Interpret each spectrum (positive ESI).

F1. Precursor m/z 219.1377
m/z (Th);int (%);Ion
129.070;9.7;C10H9+ (C4H10O2 lost)
131.086;21.8;C10H11+ (C4H8O2 lost)
141.070;11.1;C11H9+ (C3H10O2 lost)
157.065;15.5;C11H9O+ (C3H10O lost)
159.081;27.0;C11H11O+ (C3H8O lost)
159.117;16.1;C12H15+ (C2H4O2 lost)
174.068;33.3;
175.075;10.4;C11H11O2+ (C3H8 lost)
186.068;9.3;
189.091;100.0;C12H13O2+ (C2H6 lost)
191.107;9.5;C12H15O2+ (C2H4 lost)
201.091;42.7;
201.126;10.1;
219.138;30.6;precursor
-> The ion is C14H19O2+. Eluted at 3.1 min. Collision energy 30.

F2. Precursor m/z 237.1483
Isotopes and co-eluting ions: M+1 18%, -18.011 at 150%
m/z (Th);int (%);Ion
81.070;19.1;C6H9+
93.070;17.3;C7H9+
107.086;21.6;C8H11+
123.080;14.4;C8H11O+
131.085;14.9;C10H11+
133.101;14.4;C10H13+
135.081;26.0;C9H11O+
159.117;16.7;C12H15+ (C2H6O3 lost)
173.133;20.8;C13H17+ (CH2O2 + H2O lost)
177.128;22.1;C12H17O+ (C2H4O2 lost)
191.143;25.6;C13H19O+ (CH2O2 lost)
201.128;31.8;C14H17O+ (2 H2O lost)
219.138;67.7;C14H19O2+ (H2O lost)
237.149;100.0;precursor
-> The ion is C14H21O3+. Eluted at 3.1 min. Collision energy 30.

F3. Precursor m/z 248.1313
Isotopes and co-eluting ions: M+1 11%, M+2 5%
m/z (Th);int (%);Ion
57.034;5.1;C3H5O+
67.054;4.7;C5H7+
76.021;4.4;C2H6NS+
83.085;1.6;
89.006;2.1;
105.000;2.4;
109.101;8.0;C8H13+
122.027;66.6;C3H8NO2S+
127.112;46.0;C8H15O+
128.116;1.7;
159.084;100.0;C8H15OS+ (C3H7NO2 lost)
160.087;3.9;
202.126;1.3;
248.132;8.3;precursor
-> C11H22NO3S+; most likely C11H21NO3S as [M+H]+. No structure assigned. Likely class: Carboxylic acids and derivatives. Eluted at 3.2 min. Collision energy 30.
Possible structures for C11H21NO3S [M+H]+ (probability): CCCCCC(=O)CCSCC(N)C(=O)O (in silico) (10%) | not listed (90%)

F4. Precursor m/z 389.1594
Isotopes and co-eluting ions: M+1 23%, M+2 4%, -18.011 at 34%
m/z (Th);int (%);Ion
55.018;28.3;C3H3O+
131.049;9.6;C9H7O+
137.060;20.7;C8H9O2+
163.076;12.7;C10H11O2+
167.070;28.2;C9H11O3+
175.075;15.0;C11H11O2+
177.055;49.7;C10H9O3+
181.050;100.0;C9H9O4+
189.091;14.7;C12H13O2+
209.081;71.3;C11H13O4+
219.102;9.8;C13H15O3+
339.123;10.2;C20H19O5+ (CH6O2 lost)
371.149;16.3;C21H23O6+ (H2O lost)
389.160;79.6;precursor
-> The ion is C21H25O7+. Likely class: Furanoid lignans. Eluted at 3.2 min. Collision energy 30.

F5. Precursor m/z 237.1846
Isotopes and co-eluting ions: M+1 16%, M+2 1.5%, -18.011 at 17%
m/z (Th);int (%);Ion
55.054;36.8;C4H7+
71.049;26.3;C4H7O+
81.070;17.2;C6H9+
83.049;100.0;C5H7O+
107.086;16.0;C8H11+
109.101;20.9;C8H13+
121.101;30.9;C9H13+
133.101;45.1;C10H13+
139.112;36.4;C9H15O+ (C6H10O lost)
149.132;16.9;C11H17+ (C4H8O2 lost)
151.112;49.9;C10H15O+ (C5H10O lost)
159.117;23.1;C12H15+ (C3H10O2 lost)
219.175;27.4;C15H23O+ (H2O lost)
237.185;59.2;precursor
-> The ion is C15H25O2+. Eluted at 3.2 min. Collision energy 30.

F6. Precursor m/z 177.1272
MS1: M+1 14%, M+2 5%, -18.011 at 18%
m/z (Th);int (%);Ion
79.054;7.9;C6H7+ (C6H10O lost)
81.070;14.3;C6H9+ (C6H8O lost)
91.054;7.3;C7H7+ (C5H10O lost)
93.070;19.9;C7H9+ (C5H8O lost)
107.085;7.6;C8H11+ (C4H6O lost)
117.070;10.3;C9H9+ (C3H8O lost)
121.101;5.9;C9H13+ (C3H4O lost)
131.086;11.4;C10H11+ (C2H6O lost)
133.101;24.4;C10H13+ (C2H4O lost)
135.117;8.2;C10H15+ (C2H2O lost)
145.028;14.5;
149.132;14.3;C11H17+ (CO lost)
159.117;40.2;C12H15+ (H2O lost)
177.127;100.0;precursor
-> The ion is C12H17O+. Eluted at 3.2 min. Collision energy 30.

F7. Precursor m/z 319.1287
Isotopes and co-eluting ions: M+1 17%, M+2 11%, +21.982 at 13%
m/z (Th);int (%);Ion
138.091;5.0;C8H12NO+
164.034;2.7;C8H6NO3+
182.045;9.2;C8H8NO4+
229.134;19.8;C14H17N2O+ (C2H2O4 lost)
255.113;5.0;C15H15N2O2+ (CH2O2 + H2O lost)
257.129;32.4;C15H17N2O2+ (CH2O3 lost)
273.123;7.8;C15H17N2O3+ (CH2O2 lost)
283.108;9.4;C16H15N2O3+ (2 H2O lost)
284.091;11.0;C16H14NO4+ (H2O + NH3 lost)
291.134;2.8;C15H19N2O4+ (CO lost)
301.118;27.8;C16H17N2O4+ (H2O lost)
302.122;3.0;
302.175;7.8;
319.128;100.0;precursor
-> The ion is C16H19N2O5+. Eluted at 3.1 min. Collision energy 30.

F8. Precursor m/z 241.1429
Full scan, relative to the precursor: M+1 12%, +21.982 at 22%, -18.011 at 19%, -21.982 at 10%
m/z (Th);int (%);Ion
69.034;13.3;C4H5O+
69.070;12.4;C5H9+
81.070;8.4;C6H9+
83.049;11.3;C5H7O+
93.070;10.3;C7H9+
95.086;11.1;C7H11+
111.080;15.0;C7H11O+
129.055;13.8;C6H9O3+
129.091;15.3;C7H13O2+
139.075;8.2;C8H11O2+
157.086;18.7;C8H13O3+ (C5H8O lost)
177.128;10.1;C12H17O+ (CH2O2 + H2O lost)
195.138;16.2;C12H19O2+ (CH2O2 lost)
241.143;100.0;precursor
-> C13H21O4+; most likely C13H20O4 as [M+H]+. No structure assigned. Eluted at 3.1 min. Collision energy 30.

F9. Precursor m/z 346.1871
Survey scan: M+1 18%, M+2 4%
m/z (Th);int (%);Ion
81.033;2.5;C5H5O+
83.085;1.2;C6H11+
86.096;0.7;
95.049;1.0;
136.062;27.9;C5H6N5+
137.061;1.1;
147.117;0.8;
157.101;0.8;
172.133;2.2;C9H18NO2+
175.112;1.3;C12H15O+
193.122;3.7;C12H17O2+
211.133;3.1;C12H19O3+
328.176;5.9;C17H22N5O2+ (H2O lost)
346.187;100.0;precursor
-> Formula only (level 4): C17H23N5O3, [M+H]+. Eluted at 3.1 min. Collision energy 30.

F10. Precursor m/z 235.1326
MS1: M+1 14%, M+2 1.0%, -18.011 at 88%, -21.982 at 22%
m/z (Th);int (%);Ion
81.070;33.0;C6H9+
93.070;21.3;C7H9+
107.085;12.4;C8H11+
109.065;39.4;C7H9O+
121.065;100.0;C8H9O+
135.080;14.7;C9H11O+
147.117;15.3;C11H15+ (C3H4O3 lost)
157.101;21.4;C12H13+ (C2H6O3 lost)
171.117;24.1;C13H15+ (CH2O2 + H2O lost)
175.112;44.9;C12H15O+ (C2H4O2 lost)
189.127;34.3;C13H17O+ (CH2O2 lost)
199.112;48.0;C14H15O+ (2 H2O lost)
217.122;96.2;C14H17O2+ (H2O lost)
235.133;65.9;precursor
-> The ion is C14H19O3+. Eluted at 3.2 min. Collision energy 30.

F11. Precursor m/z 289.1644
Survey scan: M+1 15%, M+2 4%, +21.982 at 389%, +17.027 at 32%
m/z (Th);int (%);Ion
86.097;20.5;
93.070;21.9;C7H9+
121.065;54.3;C8H9O+
139.075;28.7;C8H11O2+
147.117;28.3;C11H15+
175.112;33.0;C12H15O+
189.128;19.9;C13H17O+
193.122;54.0;C12H17O2+ (C2H8O4 lost)
199.112;28.1;C14H15O+ (H10O5 lost)
207.138;17.8;C13H19O2+ (CH6O4 lost)
211.133;37.5;C12H19O3+ (C2H6O3 lost)
217.122;100.0;C14H17O2+ (H8O4 lost)
235.133;79.7;C14H19O3+ (3 H2O lost)
253.143;40.6;C14H21O4+ (2 H2O lost)
-> Best formula C14H24O6 as [M+H]+; not identified further. Eluted at 3.2 min. Collision energy 30.

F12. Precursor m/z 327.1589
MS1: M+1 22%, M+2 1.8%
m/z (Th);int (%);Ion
107.049;4.5;C7H7O+
121.065;7.6;C8H9O+
131.049;13.8;C9H7O+
133.065;47.2;C9H9O+
135.080;7.5;C9H11O+
137.060;100.0;C8H9O2+
138.063;4.3;
145.065;7.4;C10H9O+
151.075;16.4;C9H11O2+
163.075;90.1;C10H11O2+
164.079;4.5;
263.107;7.9;C18H15O2+ (C2H8O2 lost)
295.133;22.2;C19H19O3+ (CH4O lost)
327.162;21.5;precursor
-> The ion is C20H23O4+. Possibly formed in the source. Eluted at 3.1 min. Collision energy 30.

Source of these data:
Species: Medicago sativa (alfalfa silage)
Acquired on: Thermo Orbitrap Exploris 120
Material: alfalfa silage
Method: positive mode
Treatment: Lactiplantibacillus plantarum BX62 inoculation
Sample: factor: BX62 inoculation; chromatography: Reversed phase; Phenomenex Kinetex HILIC (50 x 2.1 mm, 2.6 μm); sample source: BX62 Silage
Study: Silage-derived flavonoids reprogram rumen microbiota to improve milk fat synthesis via rumen-mammary gland axis
